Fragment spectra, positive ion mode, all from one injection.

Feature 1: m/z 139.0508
high (>20%) | 93.045 [C5H5N2+ (CH2O2 lost)]; 121.040 [C6H5N2O+ (H2O lost)]
mid (5-20%) | 92.051; 94.047; 94.065; 95.062 [C5H7N2+ (CO2 lost)]; 110.061; 139.052 [C6H7N2O2+ (precursor)]
low (<5%) | 79.044; 96.046 [C5H6NO+ (HNCO lost)]
Identity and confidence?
Likely formula C6H6N2O2 ([M+H]+, ion C6H7N2O2+). Estimated probability 0.99. RT = 17 s.
Chance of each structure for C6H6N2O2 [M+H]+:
- Urocanic acid, O=C(O)C=Cc1cnc[nH]1, p=0.40
- 3-imino-4H-pyridine-2-carboxylic acid, N=C1CC=CN=C1C(=O)O, p=0.03
- 4H-diazepine-7-carboxylic acid, O=C(O)C1=NN=CCC=C1, p=0.03
- none of these, p=0.54

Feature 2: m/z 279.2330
high (>20%) | 67.056; 79.056 [C6H7+]; 81.071 [C6H9+]; 93.070 [C7H9+]; 95.086 [C7H11+]; 107.087 [C8H11+]; 109.102 [C8H13+]; 121.100 [C9H13+]
mid (5-20%) | 131.086 [C10H11+]; 135.118 [C10H15+]
What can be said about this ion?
C18H30O2, seen as [M+H]+: FA 18:3. Belongs to fatty acid. RT = 393 s

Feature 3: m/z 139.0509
high (>20%) | 93.045 [C5H5N2+ (CH2O2 lost)]; 121.040 [C6H5N2O+ (H2O lost)]
mid (5-20%) | 66.036 [C4H4N+ (C2H3NO2 lost)]; 94.048; 95.062 [C5H7N2+ (CO2 lost)]; 112.040; 122.041; 137.045; 139.053
low (<5%) | 119.035
Annotation?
Level 2: Urocanic acid | C6H6N2O2 | [M+H]+ | c1(C=CC(=O)O)c[nH]cn1. RT = 20 s

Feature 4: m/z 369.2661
high (>20%) | 81.035 [C5H5O+]; 81.072 [C6H9+]; 107.086 [C8H11+]; 133.102 [C10H13+]; 151.113 [C10H15O+]; 161.133 [C12H17+]; 163.113 [C11H15O+]; 165.130; 179.145 [C12H19O+]; 277.219 [C18H29O2+ (C3H8O3 lost)]
Best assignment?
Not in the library, but it fragments like MG 18:3 offset by +15.9949 = +O. (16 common, 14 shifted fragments) So [M+H]+ of C21H36O5. Treat the relationship as a lead only. RT = 381 s

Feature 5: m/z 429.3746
high (>20%) | 411.364 [C29H47O+ (H2O lost)]; 429.375 [C29H49O2+ (precursor)]
mid (5-20%) | 133.103 [C10H13+]; 135.117 [C10H15+]; 145.100 [C11H13+]; 159.118 [C12H15+]; 173.137; 175.111 [C12H15O+]; 393.354 [C29H45+ (2 H2O lost)]; 412.368
Identity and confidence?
Likely formula C29H48O2 ([M+H]+, ion C29H49O2+). Estimated probability 0.78. RT = 567 s.
Chance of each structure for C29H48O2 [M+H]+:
- CCC(CCC(C)C1CCC2C3C(=O)C=C4CC(O)CCC4(C)C3CCC12C)C(C)C, p=0.12
- CCC(CCC(C)C1CCC2C3C(C=O)=C4CC(O)CCC4(C)C3CCC12C)C(C)C, p=0.08
- Stigmastane-3,6-dione, CCC(CCC(C)C1CCC2C3CC(=O)C4CC(=O)CCC4(C)C3CCC12C)C(C)C, p=0.04
- none of these, p=0.76

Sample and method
Sample origin: Homo sapiens
MS platform: maXis
Study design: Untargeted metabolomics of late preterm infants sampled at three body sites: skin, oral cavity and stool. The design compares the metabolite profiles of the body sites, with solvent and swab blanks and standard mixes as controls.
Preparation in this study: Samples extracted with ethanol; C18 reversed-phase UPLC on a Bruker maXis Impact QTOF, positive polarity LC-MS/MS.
Material: oral cavity swab
Clinical group: healthy late preterm infant
Method: C18 RP-UPLC maXis Impact positive mode
